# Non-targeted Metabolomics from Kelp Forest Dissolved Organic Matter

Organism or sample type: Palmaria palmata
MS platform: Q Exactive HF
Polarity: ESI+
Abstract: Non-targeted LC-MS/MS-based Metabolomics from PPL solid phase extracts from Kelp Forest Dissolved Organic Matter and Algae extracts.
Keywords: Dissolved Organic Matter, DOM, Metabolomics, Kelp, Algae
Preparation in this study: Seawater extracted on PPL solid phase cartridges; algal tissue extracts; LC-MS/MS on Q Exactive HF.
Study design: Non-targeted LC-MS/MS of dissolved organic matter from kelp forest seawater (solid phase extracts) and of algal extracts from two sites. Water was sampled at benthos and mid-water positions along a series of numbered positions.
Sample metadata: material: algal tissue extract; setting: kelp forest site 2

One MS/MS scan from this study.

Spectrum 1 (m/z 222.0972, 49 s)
1. 72.0450 <17.3> = C3H6NO+
2. 73.0290 <22.0> = C3H5O2+
3. 90.0554 <58.7> = C3H8NO2+
4. 100.0398 <21.4> = C4H6NO2+
5. 112.0396 <17.6> = C5H6NO2+
6. 144.0655 <65.6> = C6H10NO3+ loss of C2H6O3
7. 162.0757 <12.7> = C6H12NO4+ loss of C2H4O2
8. 176.0917 <18.3> = C7H14NO4+ loss of CH2O2
9. 186.0760 <24.0> = C8H12NO4+ loss of 2 H2O
10. 204.0865 <100.0> = C8H14NO5+ loss of H2O
Identity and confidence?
Likely formula C8H15NO6 ([M+H]+, ion C8H16NO6+). Estimated probability 0.99.
